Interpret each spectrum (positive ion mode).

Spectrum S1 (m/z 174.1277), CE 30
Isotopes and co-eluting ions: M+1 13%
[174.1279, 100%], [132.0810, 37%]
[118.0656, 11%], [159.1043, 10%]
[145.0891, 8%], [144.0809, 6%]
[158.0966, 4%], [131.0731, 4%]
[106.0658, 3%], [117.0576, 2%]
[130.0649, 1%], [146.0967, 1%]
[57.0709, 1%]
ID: [M+H]+ of 2,2,4-Trimethyl-1,2-dihydroquinoline (C12H15N); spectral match. CC1=CC(C)(C)Nc2ccccc21. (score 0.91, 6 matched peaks). RT 538 s.
Peak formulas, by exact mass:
- 118.0656: C8H8N+ loss of C4H8
- 132.0810: C9H10N+ loss of C3H6
- 144.0809: C10H10N+ loss of C2H6
- 145.0891: C10H11N+•
- 158.0966: C11H12N+ loss of CH4
- 159.1043: C11H13N+•
- 174.1279: C12H16N+ (precursor)

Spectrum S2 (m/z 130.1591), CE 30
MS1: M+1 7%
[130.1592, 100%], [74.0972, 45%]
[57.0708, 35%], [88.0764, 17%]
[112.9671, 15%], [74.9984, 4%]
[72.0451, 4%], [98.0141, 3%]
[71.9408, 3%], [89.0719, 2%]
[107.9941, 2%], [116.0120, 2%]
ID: The ion is C8H20N+. Likely class: Organonitrogen compounds. Confidence 0.99. RT 533 s.
Peak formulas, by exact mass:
- 57.0708: C4H9+ loss of C4H11N
- 74.0972: C4H12N+ loss of C4H8
- 130.1592: C8H20N+ (precursor)

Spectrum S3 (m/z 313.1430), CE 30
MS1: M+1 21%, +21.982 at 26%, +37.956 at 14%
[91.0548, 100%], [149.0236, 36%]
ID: [M+H]+ of C19H20O4: Benzyl butyl phthalate, CCCCOC(=O)c1ccccc1C(=O)OCc1ccccc1, or an isomer much like it. Confidence 0.96. RT 536 s.
Candidates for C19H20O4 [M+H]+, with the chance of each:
- Benzyl butyl phthalate, CCCCOC(=O)c1ccccc1C(=O)OCc1ccccc1 (0.96)
- not listed (0.04)
Peak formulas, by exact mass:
- 91.0548: C7H7+
- 149.0236: C8H5O3+ loss of C11H16O

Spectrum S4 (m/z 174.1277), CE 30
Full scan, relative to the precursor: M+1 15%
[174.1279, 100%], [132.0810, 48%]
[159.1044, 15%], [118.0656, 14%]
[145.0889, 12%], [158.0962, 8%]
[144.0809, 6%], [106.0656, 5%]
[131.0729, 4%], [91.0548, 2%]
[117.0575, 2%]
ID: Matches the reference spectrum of 2,2,4-Trimethyl-1,2-dihydroquinoline. Formula C12H15N, ion [M+H]+, structure CC1=CC(C)(C)Nc2ccccc21. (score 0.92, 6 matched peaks). RT 531 s.
Peak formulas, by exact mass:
- 118.0656: C8H8N+ loss of C4H8
- 132.0810: C9H10N+ loss of C3H6
- 144.0809: C10H10N+ loss of C2H6
- 145.0889: C10H11N+•
- 158.0962: C11H12N+ loss of CH4
- 159.1044: C11H13N+•
- 174.1279: C12H16N+ (precursor)

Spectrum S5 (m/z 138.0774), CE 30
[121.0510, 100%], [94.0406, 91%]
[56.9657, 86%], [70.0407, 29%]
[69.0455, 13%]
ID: The ion is C5H8N5+. Confidence 1.00. RT 533 s.
Peak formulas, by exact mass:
- 69.0455: C3H5N2+ loss of C2H3N3
- 94.0406: C4H4N3+ loss of CH4N2
- 121.0510: C5H5N4+ loss of NH3

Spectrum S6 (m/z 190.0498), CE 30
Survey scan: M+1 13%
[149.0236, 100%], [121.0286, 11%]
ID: The ion is C10H8NO3+. Confidence 0.99. RT 540 s.
Peak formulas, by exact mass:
- 121.0286: C7H5O2+ loss of C3H3NO
- 149.0236: C8H5O3+ loss of C2H3N

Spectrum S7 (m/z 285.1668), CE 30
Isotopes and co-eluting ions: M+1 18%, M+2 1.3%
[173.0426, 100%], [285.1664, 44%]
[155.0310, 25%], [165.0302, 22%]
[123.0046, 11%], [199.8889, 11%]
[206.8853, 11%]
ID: No annotation. RT 532 s.

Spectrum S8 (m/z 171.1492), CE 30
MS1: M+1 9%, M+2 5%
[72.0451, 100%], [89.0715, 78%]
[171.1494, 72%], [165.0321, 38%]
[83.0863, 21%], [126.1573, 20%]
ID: Ion C9H19N2O+, likely [M+H]+ of C9H18N2O; structure open. Confidence 0.91. RT 539 s.
Candidates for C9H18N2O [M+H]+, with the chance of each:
- 3-Cyclohexyl-1,1-dimethylurea, CN(C)C(=O)NC1CCCCC1 (0.38)
- not listed (0.62)
Peak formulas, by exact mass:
- 72.0451: C3H6NO+ loss of C6H13N
- 83.0863: C6H11+ loss of C3H8N2O
- 89.0715: C3H9N2O+ loss of C6H10
- 171.1494: C9H19N2O+ (precursor)

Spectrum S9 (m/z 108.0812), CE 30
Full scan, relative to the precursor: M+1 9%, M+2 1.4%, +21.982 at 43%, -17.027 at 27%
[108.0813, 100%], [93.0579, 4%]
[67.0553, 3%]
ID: The ion is C7H10N+. Confidence 1.00. RT 539 s.
Peak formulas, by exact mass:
- 67.0553: C5H7+ loss of C2H3N
- 93.0579: C6H7N+•
- 108.0813: C7H10N+ (precursor)

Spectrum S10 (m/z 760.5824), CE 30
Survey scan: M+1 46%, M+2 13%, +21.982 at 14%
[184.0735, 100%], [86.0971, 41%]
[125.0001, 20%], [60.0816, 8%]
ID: Lipid: PC 34:1 (C42H82NO8P, [M+H]+). RT 535 s.
Peak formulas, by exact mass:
- 60.0816: C3H10N+
- 86.0971: C5H12N+
- 125.0001: C2H6O4P+
- 184.0735: C5H15NO4P+

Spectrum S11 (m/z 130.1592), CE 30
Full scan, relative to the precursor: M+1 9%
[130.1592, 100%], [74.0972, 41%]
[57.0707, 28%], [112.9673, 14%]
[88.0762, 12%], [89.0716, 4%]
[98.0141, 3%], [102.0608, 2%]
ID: The ion is C8H20N+. Confidence 0.99. RT 539 s.
Peak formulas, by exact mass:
- 57.0707: C4H9+ loss of C4H11N
- 74.0972: C4H12N+ loss of C4H8
- 130.1592: C8H20N+ (precursor)

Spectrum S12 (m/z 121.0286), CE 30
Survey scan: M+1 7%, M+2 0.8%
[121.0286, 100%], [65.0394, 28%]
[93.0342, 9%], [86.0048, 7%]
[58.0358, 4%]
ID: The ion is C7H5O2+. Confidence 0.98. RT 533 s.
Candidates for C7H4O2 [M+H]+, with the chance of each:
- cyclopenta[b]furan-2-one, O=C1C=C2C=CC=C2O1 (0.12)
- 3,7-dioxatricyclo[4.3.0.02,4]nona-1,5,8-triene, C1=c2occc2=C2OC12 (0.06)
- 2-hydroxybicyclo[2.2.1]hepta-1,3,5-trien-7-one, O=C1C2=CC(O)=C1C=C2 (0.04)
- not listed (0.78)
Peak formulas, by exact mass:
- 65.0394: C5H5+ loss of C2O2
- 93.0342: C6H5O+ loss of CO
- 121.0286: C7H5O2+ (precursor)

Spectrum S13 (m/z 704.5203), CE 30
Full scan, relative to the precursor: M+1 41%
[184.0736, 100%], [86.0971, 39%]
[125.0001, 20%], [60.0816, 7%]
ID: PC 30:1, C38H74NO8P, [M+H]+; phosphatidylcholine by its class-specific fragments. Sum composition; the individual chains are not resolved. RT 536 s.
Peak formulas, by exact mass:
- 60.0816: C3H10N+
- 86.0971: C5H12N+
- 125.0001: C2H6O4P+
- 184.0736: C5H15NO4P+

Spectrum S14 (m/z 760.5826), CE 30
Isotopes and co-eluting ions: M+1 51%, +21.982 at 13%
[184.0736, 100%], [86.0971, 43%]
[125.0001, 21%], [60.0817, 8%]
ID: Lipid: PC 34:1 (C42H82NO8P, [M+H]+). RT 542 s.
Peak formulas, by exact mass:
- 60.0817: C3H10N+
- 86.0971: C5H12N+
- 125.0001: C2H6O4P+
- 184.0736: C5H15NO4P+

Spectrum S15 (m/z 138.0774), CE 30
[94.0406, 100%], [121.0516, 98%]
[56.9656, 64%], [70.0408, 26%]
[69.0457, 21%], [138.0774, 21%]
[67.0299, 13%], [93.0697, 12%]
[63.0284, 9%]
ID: The ion is C5H8N5+. Confidence 1.00. RT 541 s.
Peak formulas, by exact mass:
- 67.0299: C3H3N2+ loss of C2H5N3
- 69.0457: C3H5N2+ loss of C2H3N3
- 94.0406: C4H4N3+ loss of CH4N2
- 121.0516: C5H5N4+ loss of NH3
- 138.0774: C5H8N5+ (precursor)

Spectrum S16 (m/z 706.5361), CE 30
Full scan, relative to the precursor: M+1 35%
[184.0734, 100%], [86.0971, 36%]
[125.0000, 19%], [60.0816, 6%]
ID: Level 3: PC 30:0 | C38H76NO8P | [M+H]+. RT 535 s.
Peak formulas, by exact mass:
- 60.0816: C3H10N+
- 86.0971: C5H12N+
- 125.0000: C2H6O4P+
- 184.0734: C5H15NO4P+

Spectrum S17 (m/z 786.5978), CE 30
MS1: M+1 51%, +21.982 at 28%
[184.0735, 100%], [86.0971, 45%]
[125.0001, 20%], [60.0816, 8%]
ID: Lipid: PC 36:2 (C44H84NO8P, [M+H]+). RT 536 s.
Peak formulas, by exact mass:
- 60.0816: C3H10N+
- 86.0971: C5H12N+
- 125.0001: C2H6O4P+
- 184.0735: C5H15NO4P+

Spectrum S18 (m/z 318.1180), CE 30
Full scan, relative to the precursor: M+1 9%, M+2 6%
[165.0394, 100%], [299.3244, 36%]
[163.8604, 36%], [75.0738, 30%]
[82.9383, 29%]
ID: Unassigned. RT 532 s.

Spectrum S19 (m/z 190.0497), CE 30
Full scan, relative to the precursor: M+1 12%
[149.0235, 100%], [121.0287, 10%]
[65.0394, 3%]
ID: The ion is C10H8NO3+. Confidence 0.99. RT 533 s.
Peak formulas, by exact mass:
- 121.0287: C7H5O2+ loss of C3H3NO
- 149.0235: C8H5O3+ loss of C2H3N

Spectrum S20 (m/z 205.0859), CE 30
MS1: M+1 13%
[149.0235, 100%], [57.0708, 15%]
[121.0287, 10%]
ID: The ion is C12H13O3+. Confidence 1.00. RT 535 s.
Candidates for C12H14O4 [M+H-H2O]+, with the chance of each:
- Monobutyl phthalate, CCCCOC(=O)c1ccccc1C(=O)O (0.27)
- not listed (0.73)
Peak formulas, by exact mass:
- 57.0708: C4H9+ loss of C8H4O3
- 121.0287: C7H5O2+ loss of C5H8O
- 149.0235: C8H5O3+ loss of C4H8

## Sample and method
Source: Homo sapiens
Mass spectrometer: Thermo Q Exactive Orbitrap
Treatment: normoxia (control)
Material: cultured cells
Method: positive mode, reversed phase
Time: 24 h
Strain: T24 bladder cancer cell line
Run details: sample source: T24 cells
Title: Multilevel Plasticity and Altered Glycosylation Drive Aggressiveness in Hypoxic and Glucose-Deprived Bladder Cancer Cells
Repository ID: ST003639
